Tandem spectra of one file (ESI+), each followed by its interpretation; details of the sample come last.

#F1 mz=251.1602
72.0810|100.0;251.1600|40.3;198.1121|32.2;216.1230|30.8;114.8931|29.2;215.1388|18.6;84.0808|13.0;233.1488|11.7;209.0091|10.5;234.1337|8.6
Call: Likely formula C10H22N2O5 ([M+H]+, ion C10H23N2O5+). Likely class: Organooxygen compounds. RT = 0.2 min.
Candidates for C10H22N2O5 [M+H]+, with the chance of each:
- 0.08 NCCCCNCC(=O)C(O)C(O)C(O)CO (in silico)
- 0.05 NCCCCNCC1(O)OCC(O)C(O)C1O (in silico)
- 0.04 NCCCCNCC1(O)OC(CO)C(O)C1O (in silico)
- 0.83 not listed
Peak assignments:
- 72.0810 = C4H10N+
- 84.0808 = C5H10N+
- 198.1121 = C10H16NO3+
- 215.1388 = C10H19N2O3+
- 216.1230 = C10H18NO4+
- 233.1488 = C10H21N2O4+
- 234.1337 = C10H20NO5+
- 251.1600 = C10H23N2O5+ (precursor)

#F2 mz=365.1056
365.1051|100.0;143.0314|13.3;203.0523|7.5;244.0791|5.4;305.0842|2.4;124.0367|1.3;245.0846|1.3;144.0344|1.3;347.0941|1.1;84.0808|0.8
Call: Likely formula C12H22O11 ([M+Na]+, ion C12H22NaO11+). RT = 0.3 min.
Candidates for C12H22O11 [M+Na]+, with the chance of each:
- 0.19 Kojibiose, O=CC(OC1OC(CO)C(O)C(O)C1O)C(O)C(O)C(O)CO
- 0.07 O=CC(OC(C=O)C(O)C(O)C(O)CO)C(O)C(O)C(O)CO
- 0.74 not listed
Peak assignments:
- 143.0314 = C4H8NaO4+
- 203.0523 = C6H12NaO6+
- 305.0842 = C10H18NaO9+
- 347.0941 = C12H20NaO10+
- 365.1051 = C12H22NaO11+ (precursor)

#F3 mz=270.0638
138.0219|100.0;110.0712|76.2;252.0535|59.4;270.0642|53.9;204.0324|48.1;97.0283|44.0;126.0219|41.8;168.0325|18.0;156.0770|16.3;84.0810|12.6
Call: Composition C8H16NO7S+; not identified further. Likely class: Organic sulfonic acids and derivatives. RT = 0.3 min.
Candidates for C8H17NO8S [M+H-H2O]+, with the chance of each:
- 0.48 O=C(CNCCS(=O)(=O)O)C(O)C(O)C(O)CO
- 0.04 O=CC(NCCS(=O)(=O)O)C(O)C(O)C(O)CO (in silico)
- 0.48 not listed
Peak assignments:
- 84.0810 = C5H10N+
- 97.0283 = C5H5O2+
- 126.0219 = C2H8NO3S+
- 138.0219 = C3H8NO3S+
- 168.0325 = C4H10NO4S+
- 204.0324 = C7H10NO4S+
- 252.0535 = C8H14NO6S+
- 270.0642 = C8H16NO7S+ (precursor)

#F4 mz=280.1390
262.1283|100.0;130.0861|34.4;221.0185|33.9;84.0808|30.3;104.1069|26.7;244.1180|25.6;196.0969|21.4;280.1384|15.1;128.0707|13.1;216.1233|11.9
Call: Likely formula C11H21NO7 ([M+H]+, ion C11H22NO7+). RT = 0.3 min.
Candidates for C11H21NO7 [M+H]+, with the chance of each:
- 0.08 O=C(O)CCCCNCC(=O)C(O)C(O)C(O)CO
- 0.05 CC(C)C(NC(C=O)C(O)C(O)C(O)CO)C(=O)O
- 0.03 CC(C)C(NCC(=O)C(O)C(O)C(O)CO)C(=O)O
- 0.84 not listed
Peak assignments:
- 84.0808 = C5H10N+
- 104.1069 = C5H14NO+
- 128.0707 = C6H10NO2+
- 130.0861 = C6H12NO2+
- 196.0969 = C10H14NO3+
- 216.1233 = C10H18NO4+
- 244.1180 = C11H18NO5+
- 262.1283 = C11H20NO6+
- 280.1384 = C11H22NO7+ (precursor)

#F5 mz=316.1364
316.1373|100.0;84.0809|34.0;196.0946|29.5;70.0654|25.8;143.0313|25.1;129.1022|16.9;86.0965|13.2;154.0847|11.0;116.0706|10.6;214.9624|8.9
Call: Likely formula C12H23NO7 ([M+Na]+, ion C12H23NNaO7+). Likely class: Carboxylic acids and derivatives. RT = 0.4 min.
Candidates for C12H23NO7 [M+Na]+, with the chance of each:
- 0.29 CC(C)CC(NC(C=O)C(O)C(O)C(O)CO)C(=O)O
- 0.06 CCC(C)C(NC(C=O)C(O)C(O)C(O)CO)C(=O)O (in silico)
- 0.03 CC(C)CC(NC1OC(CO)C(O)C(O)C1O)C(=O)O
- 0.62 not listed
Peak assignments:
- 70.0654 = C4H8N+
- 84.0809 = C5H10N+
- 86.0965 = C5H12N+
- 116.0706 = C5H10NO2+
- 143.0313 = C4H8NaO4+
- 154.0847 = C6H13NNaO2+
- 196.0946 = C8H15NNaO3+
- 316.1373 = C12H23NNaO7+ (precursor)

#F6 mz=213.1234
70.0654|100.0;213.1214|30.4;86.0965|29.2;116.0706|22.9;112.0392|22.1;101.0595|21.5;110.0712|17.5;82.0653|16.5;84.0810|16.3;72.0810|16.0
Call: Composition C10H17N2O3+; not identified further. Likely class: Carboxylic acids and derivatives. RT = 0.4 min.
Peak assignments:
- 70.0654 = C4H8N+
- 72.0810 = C4H10N+
- 82.0653 = C5H8N+
- 84.0810 = C5H10N+
- 86.0965 = C5H12N+
- 101.0595 = C5H9O2+
- 112.0392 = C5H6NO2+
- 116.0706 = C5H10NO2+
- 213.1214 = C10H17N2O3+ (precursor)

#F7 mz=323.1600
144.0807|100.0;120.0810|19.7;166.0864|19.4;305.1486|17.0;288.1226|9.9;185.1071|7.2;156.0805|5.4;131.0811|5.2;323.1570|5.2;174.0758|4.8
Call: Likely formula C16H22N2O5 ([M+H]+, ion C16H23N2O5+). RT = 1.2 min.
Peak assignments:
- 120.0810 = C8H10N+
- 131.0811 = C5H11N2O2+
- 144.0807 = C10H10N+
- 156.0805 = C11H10N+
- 166.0864 = C9H12NO2+
- 174.0758 = C7H12NO4+
- 185.1071 = C12H13N2+
- 288.1226 = C16H18NO4+
- 305.1486 = C16H21N2O4+
- 323.1570 = C16H23N2O5+ (precursor)

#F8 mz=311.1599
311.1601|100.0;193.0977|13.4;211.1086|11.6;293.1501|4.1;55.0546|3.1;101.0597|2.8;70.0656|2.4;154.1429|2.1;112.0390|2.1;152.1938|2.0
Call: Tentative composition C15H23N2O5+. RT = 2.3 min.
Candidates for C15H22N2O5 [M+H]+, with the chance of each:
- 0.31 5-[[3-(4-carboxybutoxy)-2-pyridinyl]amino]pentanoic acid, O=C(O)CCCCNc1ncccc1OCCCCC(=O)O
- 0.03 O=C(O)CCCCN(CCCCC(=O)O)c1ncccc1O (in silico)
- 0.66 not listed
Peak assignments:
- 55.0546 = C4H7+
- 70.0656 = C4H8N+
- 101.0597 = C5H9O2+
- 112.0390 = C5H6NO2+
- 193.0977 = C10H13N2O2+
- 211.1086 = C10H15N2O3+
- 293.1501 = C15H21N2O4+
- 311.1601 = C15H23N2O5+ (precursor)

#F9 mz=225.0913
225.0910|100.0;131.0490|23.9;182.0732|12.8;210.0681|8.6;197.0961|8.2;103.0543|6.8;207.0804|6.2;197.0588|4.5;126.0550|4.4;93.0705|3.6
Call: Composition C15H13O2+; not identified further. RT = 2.5 min.
Peak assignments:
- 93.0705 = C7H9+
- 103.0543 = C8H7+
- 131.0490 = C9H7O+
- 182.0732 = C13H10O+•
- 197.0588 = C13H9O2+
- 197.0961 = C14H13O+
- 207.0804 = C15H11O+
- 210.0681 = C14H10O2+•
- 225.0910 = C15H13O2+ (precursor)

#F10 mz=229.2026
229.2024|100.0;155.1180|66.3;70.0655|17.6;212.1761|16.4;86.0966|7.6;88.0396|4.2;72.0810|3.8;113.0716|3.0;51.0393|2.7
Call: Likely formula C11H24N4O ([M+H]+, ion C11H25N4O+). RT = 2.5 min.
Candidates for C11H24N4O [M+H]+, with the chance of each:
- 0.15 NCCCNCCCCN1CCCNC1=O (in silico)
- 0.03 N-(3-aminopropyl)-N'-(3-isocyanatopropyl)butane-1,4-diamine, NCCCNCCCCNCCCN=C=O
- 0.82 not listed
Peak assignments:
- 70.0655 = C4H8N+
- 72.0810 = C4H10N+
- 86.0966 = C5H12N+
- 113.0716 = C5H9N2O+
- 155.1180 = C8H15N2O+
- 212.1761 = C11H22N3O+
- 229.2024 = C11H25N4O+ (precursor)

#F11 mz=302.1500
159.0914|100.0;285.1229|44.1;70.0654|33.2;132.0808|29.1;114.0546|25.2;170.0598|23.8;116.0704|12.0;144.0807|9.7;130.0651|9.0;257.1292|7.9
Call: Formula C16H19N3O3, ion [M+H]+. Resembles trp-pro (NC(Cc1c[nH]c2ccccc12)C(=O)N1CCCC1C(=O)O) but not peak for peak; possibly an isomer. Class: Carboxylic acids and derivatives. RT = 2.5 min.
Peak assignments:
- 132.0808 = C9H10N+
- 144.0807 = C10H10N+
- 159.0914 = C10H11N2+
- 170.0598 = C11H8NO+
- 257.1292 = C15H17N2O2+
- 285.1229 = C16H17N2O3+

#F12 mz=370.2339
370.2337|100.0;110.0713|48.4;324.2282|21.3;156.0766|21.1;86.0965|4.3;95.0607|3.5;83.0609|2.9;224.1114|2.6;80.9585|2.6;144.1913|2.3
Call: Tentative composition C18H32N3O5+. Likely class: Carboxylic acids and derivatives. RT = 2.6 min.
Peak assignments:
- 83.0609 = C4H7N2+
- 86.0965 = C5H12N+
- 95.0607 = C5H7N2+
- 110.0713 = C5H8N3+
- 156.0766 = C6H10N3O2+
- 324.2282 = C17H30N3O3+
- 370.2337 = C18H32N3O5+ (precursor)

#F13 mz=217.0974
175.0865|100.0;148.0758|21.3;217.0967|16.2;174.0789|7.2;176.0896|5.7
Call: Tentative composition C12H13N2O2+. Another ion of the same compound would help confirm this. RT = 2.8 min.
Peak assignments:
- 148.0758 = C9H10NO+
- 175.0865 = C10H11N2O+
- 217.0967 = C12H13N2O2+ (precursor)

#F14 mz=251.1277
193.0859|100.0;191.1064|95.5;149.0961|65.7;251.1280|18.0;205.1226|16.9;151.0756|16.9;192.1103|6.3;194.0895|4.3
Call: Likely formula C14H18O4 ([M+H]+, ion C14H19O4+). RT = 3.2 min.
Peak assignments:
- 149.0961 = C10H13O+
- 151.0756 = C9H11O2+
- 191.1064 = C12H15O2+
- 193.0859 = C11H13O3+
- 205.1226 = C13H17O2+
- 251.1280 = C14H19O4+ (precursor)

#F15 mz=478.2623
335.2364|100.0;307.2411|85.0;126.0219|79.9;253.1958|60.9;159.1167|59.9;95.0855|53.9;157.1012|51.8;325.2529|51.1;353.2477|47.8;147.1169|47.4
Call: Composition C26H40NO5S+; not identified further. Likely class: Steroids and steroid derivatives. RT = 3.7 min.
Peak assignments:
- 95.0855 = C7H11+
- 126.0219 = C2H8NO3S+
- 147.1169 = C11H15+
- 157.1012 = C12H13+
- 159.1167 = C12H15+
- 253.1958 = C19H25+
- 307.2411 = C23H31+
- 325.2529 = C23H33O+
- 335.2364 = C24H31O+
- 353.2477 = C24H33O2+

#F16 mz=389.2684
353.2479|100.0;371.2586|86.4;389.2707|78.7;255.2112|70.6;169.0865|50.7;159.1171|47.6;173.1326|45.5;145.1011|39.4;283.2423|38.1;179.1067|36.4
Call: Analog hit: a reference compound | CC(C(O)CC(=O)O)C1CCC2C3C(O)CC4CC(O)CCC4(C)C3CCC12C | [M+H-H2O]+ | delta -2.0157 | -H2. That gives C24H37O4+. The scaffold is a hypothesis. RT = 3.8 min.
Peak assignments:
- 145.1011 = C11H13+
- 159.1171 = C12H15+
- 169.0865 = C9H13O3+
- 173.1326 = C13H17+
- 179.1067 = C11H15O2+
- 255.2112 = C19H27+
- 283.2423 = C21H31+
- 353.2479 = C24H33O2+
- 371.2586 = C24H35O3+
- 389.2707 = C24H37O4+ (precursor)

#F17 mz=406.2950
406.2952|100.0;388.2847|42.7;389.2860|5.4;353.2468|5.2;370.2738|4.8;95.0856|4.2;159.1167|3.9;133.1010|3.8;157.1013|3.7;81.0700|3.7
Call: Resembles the [M+H]+ spectrum of a known compound (COC(=O)CCC(C)C1CCC2C3CC(=O)C4CC(O)CCC4(C)C3CCC12C, m/z 405.2999); the precursor differs by +N -CH. That gives C24H39NO4 ([M+H]+). The formula is firmer than the structure. RT = 3.9 min.
Peak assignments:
- 81.0700 = C6H9+
- 95.0856 = C7H11+
- 133.1010 = C10H13+
- 157.1013 = C12H13+
- 159.1167 = C12H15+
- 370.2738 = C24H36NO2+
- 388.2847 = C24H38NO3+
- 406.2952 = C24H40NO4+ (precursor)

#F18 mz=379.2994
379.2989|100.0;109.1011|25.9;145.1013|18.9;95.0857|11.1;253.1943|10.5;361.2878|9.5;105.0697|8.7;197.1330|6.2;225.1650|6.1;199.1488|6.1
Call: Tentative composition C27H39O+. Likely class: Steroids and steroid derivatives. RT = 4.0 min.
Peak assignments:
- 95.0857 = C7H11+
- 105.0697 = C8H9+
- 109.1011 = C8H13+
- 145.1013 = C11H13+
- 197.1330 = C15H17+
- 199.1488 = C15H19+
- 253.1943 = C19H25+
- 361.2878 = C27H37+
- 379.2989 = C27H39O+ (precursor)

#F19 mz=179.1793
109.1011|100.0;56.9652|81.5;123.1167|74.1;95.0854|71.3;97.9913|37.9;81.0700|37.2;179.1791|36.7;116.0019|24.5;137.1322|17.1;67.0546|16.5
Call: Composition C13H23+; not identified further. RT = 4.1 min.
Peak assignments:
- 67.0546 = C5H7+
- 81.0700 = C6H9+
- 95.0854 = C7H11+
- 109.1011 = C8H13+
- 123.1167 = C9H15+
- 137.1322 = C10H17+
- 179.1791 = C13H23+ (precursor)

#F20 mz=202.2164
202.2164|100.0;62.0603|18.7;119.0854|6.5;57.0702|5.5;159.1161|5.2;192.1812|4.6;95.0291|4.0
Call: Composition C12H28NO+; not identified further. RT = 4.4 min.
Peak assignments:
- 57.0702 = C4H9+
- 62.0603 = C2H8NO+
- 202.2164 = C12H28NO+ (precursor)

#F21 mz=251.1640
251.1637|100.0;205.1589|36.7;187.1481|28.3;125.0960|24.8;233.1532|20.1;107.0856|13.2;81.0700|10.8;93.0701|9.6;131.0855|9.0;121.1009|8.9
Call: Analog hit: Damsin | C=C1C(=O)OC2C1CCC(C)C1CCC(=O)C12C | [M+H]+ | delta +2.0157 | +H2. So [M+H]+ of C15H22O3. Treat the relationship as a lead only. RT = 4.5 min.
Peak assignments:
- 81.0700 = C6H9+
- 93.0701 = C7H9+
- 107.0856 = C8H11+
- 121.1009 = C9H13+
- 125.0960 = C8H13O+
- 131.0855 = C10H11+
- 187.1481 = C14H19+
- 205.1589 = C14H21O+
- 233.1532 = C15H21O2+
- 251.1637 = C15H23O3+ (precursor)

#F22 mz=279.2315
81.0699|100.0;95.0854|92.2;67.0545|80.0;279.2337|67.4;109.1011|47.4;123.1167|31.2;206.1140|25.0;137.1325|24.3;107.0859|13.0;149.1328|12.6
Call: Tentative: FA 18:3 (C18H30O2, [M+H]+). (fatty acid). RT = 4.5 min.
Peak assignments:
- 67.0545 = C5H7+
- 81.0699 = C6H9+
- 95.0854 = C7H11+
- 109.1011 = C8H13+
- 123.1167 = C9H15+
- 137.1325 = C10H17+
- 279.2337 = C18H31O2+ (precursor)

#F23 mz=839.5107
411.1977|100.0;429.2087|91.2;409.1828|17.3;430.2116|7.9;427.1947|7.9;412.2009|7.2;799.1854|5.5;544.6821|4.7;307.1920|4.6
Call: No annotation. RT = 5.8 min

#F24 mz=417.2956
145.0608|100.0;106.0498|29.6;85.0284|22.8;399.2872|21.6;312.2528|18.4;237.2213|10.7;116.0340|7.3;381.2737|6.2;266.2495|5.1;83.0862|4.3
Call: Likely formula C21H40N2O6 ([M+H]+, ion C21H41N2O6+). Likely class: Carboxylic acids and derivatives. RT = 6.1 min.
Candidates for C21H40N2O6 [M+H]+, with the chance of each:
- 0.15 CCCCCCCCCCCCCC(O)CC(=O)NCC(=O)NC(CO)C(=O)O (in silico)
- 0.06 CC(C)CCCCCCCCCCC(O)CC(=O)NCC(=O)NC(CO)C(=O)O (in silico)
- 0.79 not listed
Peak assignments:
- 83.0862 = C6H11+
- 85.0284 = C4H5O2+
- 106.0498 = C3H8NO3+
- 116.0340 = C4H6NO3+
- 145.0608 = C5H9N2O3+
- 237.2213 = C16H29O+
- 312.2528 = C18H34NO3+
- 381.2737 = C21H37N2O4+

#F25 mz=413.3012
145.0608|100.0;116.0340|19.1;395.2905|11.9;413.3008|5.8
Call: Level 4: C22H40N2O5 | [M+H]+. RT = 6.3 min.
Peak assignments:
- 116.0340 = C4H6NO3+
- 145.0608 = C5H9N2O3+
- 395.2905 = C22H39N2O4+
- 413.3008 = C22H41N2O5+ (precursor)

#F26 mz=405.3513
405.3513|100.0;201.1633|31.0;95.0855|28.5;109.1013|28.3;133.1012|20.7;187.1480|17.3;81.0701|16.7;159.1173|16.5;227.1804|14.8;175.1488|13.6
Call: Composition C30H45+; not identified further. RT = 7.1 min.
Candidates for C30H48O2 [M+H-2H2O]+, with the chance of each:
- 0.11 Ganodermadiol, CC(=CCCC(C)C1CCC2(C)C3=CCC4C(C)(CCC(O)C4(C)C)C3=CCC12C)CO
- 0.89 not listed
Peak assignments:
- 81.0701 = C6H9+
- 95.0855 = C7H11+
- 109.1013 = C8H13+
- 133.1012 = C10H13+
- 159.1173 = C12H15+
- 175.1488 = C13H19+
- 187.1480 = C14H19+
- 201.1633 = C15H21+
- 227.1804 = C17H23+
- 405.3513 = C30H45+ (precursor)

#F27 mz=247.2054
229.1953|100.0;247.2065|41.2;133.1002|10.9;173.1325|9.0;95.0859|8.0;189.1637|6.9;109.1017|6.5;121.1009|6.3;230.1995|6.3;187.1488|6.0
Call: Composition C17H27O+; not identified further. RT = 7.1 min.
Peak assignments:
- 95.0859 = C7H11+
- 109.1017 = C8H13+
- 121.1009 = C9H13+
- 133.1002 = C10H13+
- 173.1325 = C13H17+
- 187.1488 = C14H19+
- 189.1637 = C14H21+
- 229.1953 = C17H25+
- 247.2065 = C17H27O+ (precursor)

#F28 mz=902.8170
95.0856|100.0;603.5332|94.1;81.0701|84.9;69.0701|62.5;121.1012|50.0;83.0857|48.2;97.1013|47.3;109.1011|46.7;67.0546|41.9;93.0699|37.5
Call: [M+NH4]+ of TG 54:3, C57H104O6 (rule-based lipid annotation). RT = 9.8 min.
Peak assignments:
- 67.0546 = C5H7+
- 69.0701 = C5H9+
- 81.0701 = C6H9+
- 83.0857 = C6H11+
- 93.0699 = C7H9+
- 95.0856 = C7H11+
- 97.1013 = C7H13+
- 109.1011 = C8H13+
- 121.1012 = C9H13+
- 603.5332 = C39H71O4+

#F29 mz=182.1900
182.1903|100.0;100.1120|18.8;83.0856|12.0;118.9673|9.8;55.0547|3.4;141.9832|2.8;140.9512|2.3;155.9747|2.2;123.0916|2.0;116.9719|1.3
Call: Composition C12H24N+; not identified further. Likely class: Organonitrogen compounds. RT = 11.8 min.
Peak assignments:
- 55.0547 = C4H7+
- 83.0856 = C6H11+
- 100.1120 = C6H14N+
- 182.1903 = C12H24N+ (precursor)

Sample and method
Organism: Rattus norvegicus
Instrument: Q Exactive
Setting: site MI
Method: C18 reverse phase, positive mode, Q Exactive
Extract: 50% MeOH
Material: cecum
Title: CMI - SEED - Cecum Metabolomics
Accession: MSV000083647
